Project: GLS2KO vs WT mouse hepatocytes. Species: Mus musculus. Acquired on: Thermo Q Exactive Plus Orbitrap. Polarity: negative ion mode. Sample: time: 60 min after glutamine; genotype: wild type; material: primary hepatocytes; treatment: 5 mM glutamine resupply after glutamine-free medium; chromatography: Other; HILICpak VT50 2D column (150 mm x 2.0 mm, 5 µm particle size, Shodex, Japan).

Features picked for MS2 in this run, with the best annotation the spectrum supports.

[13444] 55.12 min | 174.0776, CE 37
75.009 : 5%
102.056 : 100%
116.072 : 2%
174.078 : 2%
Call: C7H12NO4-; most likely C7H13NO4 as [M-H]-. No structure assigned. Likely class: Carboxylic acids and derivatives. (p = 0.98).
Fragment ions: 174.078 precursor; 102.056 C4H8NO2- (C3H4O2 lost); 75.009 C2H3O3- (C5H9NO lost)

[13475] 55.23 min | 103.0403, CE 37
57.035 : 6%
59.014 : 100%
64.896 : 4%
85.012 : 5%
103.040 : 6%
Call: Composition C4H7O3-; not identified further. (p = 1.00).
Fragment ions: 103.040 precursor; 59.014 C2H3O2- (C2H4O lost); 57.035 C3H5O- (CH2O2 lost)

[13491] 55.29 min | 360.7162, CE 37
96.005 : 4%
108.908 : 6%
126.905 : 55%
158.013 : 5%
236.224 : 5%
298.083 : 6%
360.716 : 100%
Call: Unknown.

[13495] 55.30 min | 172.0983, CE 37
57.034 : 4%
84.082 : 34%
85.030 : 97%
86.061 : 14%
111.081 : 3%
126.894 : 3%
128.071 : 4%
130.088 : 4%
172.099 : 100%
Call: C8H14NO3-; most likely C8H15NO3 as [M-H]-. No structure assigned. (p = 0.99).
Candidates for C8H15NO3 [M-H]-, with the chance of each: CC(C)(C(=O)O)N1CCOCC1: 33%; not listed: 67%
Fragment ions: 172.099 precursor; 130.088 C6H12NO2- (C2H2O lost); 128.071 C6H10NO2- (C2H4O lost); 86.061 C4H8NO- (C4H6O2 lost); 85.030 C4H5O2- (C4H9NO lost); 84.082 C5H10N- (C3H4O3 lost); 57.034 C3H5O-

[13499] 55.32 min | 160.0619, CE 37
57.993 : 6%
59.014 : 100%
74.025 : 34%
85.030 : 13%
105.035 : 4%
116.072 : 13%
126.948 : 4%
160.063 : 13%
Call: C6H10NO4-; most likely C6H11NO4 as [M-H]-. No structure assigned. (p = 0.98).
Candidates for C6H11NO4 [M-H]-, with the chance of each: 4-[acetyl(hydroxy)amino]butanoic acid, CC(=O)N(O)CCCC(=O)O: 26%; not listed: 74%
Fragment ions: 160.063 precursor; 116.072 C5H10NO2- (CO2 lost); 85.030 C4H5O2- (C2H5NO2 lost); 74.025 C2H4NO2- (C4H6O2 lost); 59.014 C2H3O2-; 57.993 CNO2-

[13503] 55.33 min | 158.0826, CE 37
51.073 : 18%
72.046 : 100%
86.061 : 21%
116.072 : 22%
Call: C7H12NO3-; most likely C7H13NO3 as [M-H]-. No structure assigned. (p = 0.97).
Fragment ions: 116.072 C5H10NO2- (C2H2O lost); 86.061 C4H8NO- (C3H4O2 lost); 72.046 C3H6NO- (C4H6O2 lost)

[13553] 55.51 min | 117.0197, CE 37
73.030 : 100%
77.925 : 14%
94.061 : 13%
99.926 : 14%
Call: Composition C4H5O4-; not identified further. (p = 1.00).
Fragment ions: 73.030 C3H5O2- (CO2 lost)

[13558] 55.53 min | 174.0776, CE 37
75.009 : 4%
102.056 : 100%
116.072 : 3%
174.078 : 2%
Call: C7H12NO4-; most likely C7H13NO4 as [M-H]-. No structure assigned. Likely class: Carboxylic acids and derivatives. (p = 0.98).
Fragment ions: 174.078 precursor; 102.056 C4H8NO2- (C3H4O2 lost)

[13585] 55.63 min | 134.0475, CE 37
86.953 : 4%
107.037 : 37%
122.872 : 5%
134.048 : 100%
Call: C5H4N5-; most likely C5H5N5 as [M-H]-. No structure assigned. (p = 0.98).
Candidates for C5H5N5 [M-H]-, with the chance of each: Adenine, Nc1nc[nH]c2ncnc1-2: 48%; 1H-Pyrazolo[3,4-d]pyrimidin-4-amine, Nc1ncnc2[nH]ncc12: 4%; not listed: 48%
Fragment ions: 134.048 precursor; 107.037 C4H3N4- (HCN lost)

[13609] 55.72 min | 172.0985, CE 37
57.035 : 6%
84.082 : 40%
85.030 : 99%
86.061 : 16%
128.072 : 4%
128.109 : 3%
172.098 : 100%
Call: C8H14NO3-; most likely C8H15NO3 as [M-H]-. No structure assigned. (p = 0.99).
Candidates for C8H15NO3 [M-H]-, with the chance of each: CC(C)(C(=O)O)N1CCOCC1: 33%; not listed: 67%
Fragment ions: 172.098 precursor; 86.061 C4H8NO- (C4H6O2 lost); 85.030 C4H5O2- (C4H9NO lost); 84.082 C5H10N- (C3H4O3 lost); 57.035 C3H5O-

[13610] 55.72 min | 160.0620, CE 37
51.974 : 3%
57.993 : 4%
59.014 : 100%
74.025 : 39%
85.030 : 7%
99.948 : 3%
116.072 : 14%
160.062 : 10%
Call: C6H10NO4-; most likely C6H11NO4 as [M-H]-. No structure assigned. (p = 0.98).
Candidates for C6H11NO4 [M-H]-, with the chance of each: 4-[acetyl(hydroxy)amino]butanoic acid, CC(=O)N(O)CCCC(=O)O: 26%; not listed: 74%
Fragment ions: 160.062 precursor; 116.072 C5H10NO2- (CO2 lost); 85.030 C4H5O2- (C2H5NO2 lost); 74.025 C2H4NO2- (C4H6O2 lost); 59.014 C2H3O2-; 57.993 CNO2-

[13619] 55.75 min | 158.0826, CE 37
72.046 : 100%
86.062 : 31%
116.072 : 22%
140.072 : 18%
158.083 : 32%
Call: C7H12NO3-; most likely C7H13NO3 as [M-H]-. No structure assigned. (p = 0.99).
Fragment ions: 158.083 precursor; 140.072 C7H10NO2- (H2O lost); 116.072 C5H10NO2- (C2H2O lost); 86.062 C4H8NO- (C3H4O2 lost); 72.046 C3H6NO- (C4H6O2 lost)

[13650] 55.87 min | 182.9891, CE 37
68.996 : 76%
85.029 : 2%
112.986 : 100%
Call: Composition C3HF6O2-; not identified further. (p = 0.99).
Fragment ions: 112.986 C2F3O2- (CHF3 lost); 68.996 CF3-

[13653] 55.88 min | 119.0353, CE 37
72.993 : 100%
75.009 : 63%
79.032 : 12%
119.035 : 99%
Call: Composition C4H7O4-; not identified further. (p = 1.00).
Fragment ions: 119.035 precursor; 75.009 C2H3O3- (C2H4O lost); 72.993 C2HO3- (C2H6O lost)

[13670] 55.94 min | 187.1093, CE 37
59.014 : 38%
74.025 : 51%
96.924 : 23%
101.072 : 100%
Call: C8H15N2O3-; most likely C8H16N2O3 as [M-H]-. No structure assigned. Likely class: Carboxylic acids and derivatives. (p = 0.97).
Fragment ions: 101.072 C4H9N2O- (C4H6O2 lost); 74.025 C2H4NO2-; 59.014 C2H3O2-

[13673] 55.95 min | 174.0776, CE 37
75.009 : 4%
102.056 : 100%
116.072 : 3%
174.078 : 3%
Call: C7H12NO4-; most likely C7H13NO4 as [M-H]-. No structure assigned. (p = 0.98).
Fragment ions: 174.078 precursor; 102.056 C4H8NO2- (C3H4O2 lost); 75.009 C2H3O3- (C5H9NO lost)

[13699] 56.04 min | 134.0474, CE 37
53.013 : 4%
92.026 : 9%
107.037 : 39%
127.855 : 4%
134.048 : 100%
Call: Composition C5H4N5-; not identified further. (p = 1.00).
Fragment ions: 134.048 precursor; 107.037 C4H3N4- (HCN lost); 92.026 C4H2N3- (CH2N2 lost)

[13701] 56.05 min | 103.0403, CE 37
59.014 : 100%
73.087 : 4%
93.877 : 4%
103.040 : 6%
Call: Composition C4H7O3-; not identified further. (p = 1.00).
Fragment ions: 103.040 precursor; 59.014 C2H3O2- (C2H4O lost)

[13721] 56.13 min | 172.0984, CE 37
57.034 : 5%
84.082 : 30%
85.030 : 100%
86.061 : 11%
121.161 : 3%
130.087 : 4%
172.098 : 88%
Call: C8H14NO3-; most likely C8H15NO3 as [M-H]-. No structure assigned. (p = 0.99).
Candidates for C8H15NO3 [M-H]-, with the chance of each: CC(C)(C(=O)O)N1CCOCC1: 33%; not listed: 67%
Fragment ions: 172.098 precursor; 130.087 C6H12NO2- (C2H2O lost); 86.061 C4H8NO- (C4H6O2 lost); 85.030 C4H5O2- (C4H9NO lost); 84.082 C5H10N- (C3H4O3 lost); 57.034 C3H5O-

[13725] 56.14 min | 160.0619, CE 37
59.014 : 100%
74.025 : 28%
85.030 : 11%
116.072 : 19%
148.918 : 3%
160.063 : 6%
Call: C6H10NO4-; most likely C6H11NO4 as [M-H]-. No structure assigned. (p = 0.98).
Candidates for C6H11NO4 [M-H]-, with the chance of each: 4-[acetyl(hydroxy)amino]butanoic acid, CC(=O)N(O)CCCC(=O)O: 26%; not listed: 74%
Fragment ions: 160.063 precursor; 116.072 C5H10NO2- (CO2 lost); 85.030 C4H5O2- (C2H5NO2 lost); 74.025 C2H4NO2- (C4H6O2 lost); 59.014 C2H3O2-

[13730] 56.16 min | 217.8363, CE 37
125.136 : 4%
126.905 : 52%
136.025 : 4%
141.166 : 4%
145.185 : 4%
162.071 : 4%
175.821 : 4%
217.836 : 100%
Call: Unassigned.

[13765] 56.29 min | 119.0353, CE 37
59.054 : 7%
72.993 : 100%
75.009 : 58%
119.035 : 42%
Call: Composition C4H7O4-; not identified further. (p = 1.00).
Fragment ions: 119.035 precursor; 75.009 C2H3O3- (C2H4O lost); 72.993 C2HO3- (C2H6O lost)

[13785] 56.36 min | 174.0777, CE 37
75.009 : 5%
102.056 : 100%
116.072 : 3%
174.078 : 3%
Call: C7H12NO4-; most likely C7H13NO4 as [M-H]-. No structure assigned. Likely class: Carboxylic acids and derivatives. (p = 0.98).
Fragment ions: 174.078 precursor; 102.056 C4H8NO2- (C3H4O2 lost); 75.009 C2H3O3- (C5H9NO lost)

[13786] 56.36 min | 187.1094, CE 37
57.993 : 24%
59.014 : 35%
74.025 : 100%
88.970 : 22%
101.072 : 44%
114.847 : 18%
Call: C8H15N2O3-; most likely C8H16N2O3 as [M-H]-. No structure assigned. Likely class: Carboxylic acids and derivatives. (p = 0.95).
Fragment ions: 101.072 C4H9N2O- (C4H6O2 lost); 74.025 C2H4NO2-; 59.014 C2H3O2-; 57.993 CNO2-

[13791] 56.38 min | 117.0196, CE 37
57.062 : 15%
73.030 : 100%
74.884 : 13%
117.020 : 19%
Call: C4H5O4-; most likely C4H6O4 as [M-H]-. No structure assigned. (p = 0.97).
Candidates for C4H6O4 [M-H]-, with the chance of each: Succinic acid, O=C(O)CCC(=O)O: 36%; 3-methoxyoxirane-2-carboxylic acid, COC1OC1C(=O)O: 5%; not listed: 59%
Fragment ions: 117.020 precursor; 73.030 C3H5O2- (CO2 lost)

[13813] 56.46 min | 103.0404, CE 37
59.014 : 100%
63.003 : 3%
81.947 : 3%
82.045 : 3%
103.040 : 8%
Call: Composition C4H7O3-; not identified further. (p = 1.00).
Fragment ions: 103.040 precursor; 59.014 C2H3O2- (C2H4O lost)

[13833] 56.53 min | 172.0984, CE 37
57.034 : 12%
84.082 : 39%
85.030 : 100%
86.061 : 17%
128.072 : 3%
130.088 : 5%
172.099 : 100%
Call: C8H14NO3-; most likely C8H15NO3 as [M-H]-. No structure assigned. (p = 0.99).
Candidates for C8H15NO3 [M-H]-, with the chance of each: CC(C)(C(=O)O)N1CCOCC1: 33%; not listed: 67%
Fragment ions: 172.099 precursor; 130.088 C6H12NO2- (C2H2O lost); 86.061 C4H8NO- (C4H6O2 lost); 85.030 C4H5O2- (C4H9NO lost); 84.082 C5H10N- (C3H4O3 lost); 57.034 C3H5O-

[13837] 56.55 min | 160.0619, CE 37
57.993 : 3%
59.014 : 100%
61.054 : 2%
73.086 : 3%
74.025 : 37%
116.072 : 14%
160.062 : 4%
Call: C6H10NO4-; most likely C6H11NO4 as [M-H]-. No structure assigned. (p = 0.97).
Candidates for C6H11NO4 [M-H]-, with the chance of each: 4-[acetyl(hydroxy)amino]butanoic acid, CC(=O)N(O)CCCC(=O)O: 26%; not listed: 74%
Fragment ions: 160.062 precursor; 116.072 C5H10NO2- (CO2 lost); 74.025 C2H4NO2- (C4H6O2 lost); 59.014 C2H3O2-

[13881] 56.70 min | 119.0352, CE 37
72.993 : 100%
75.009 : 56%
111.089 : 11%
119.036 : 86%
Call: Composition C4H7O4-; not identified further. (p = 1.00).
Fragment ions: 119.036 precursor; 75.009 C2H3O3- (C2H4O lost); 72.993 C2HO3- (C2H6O lost)
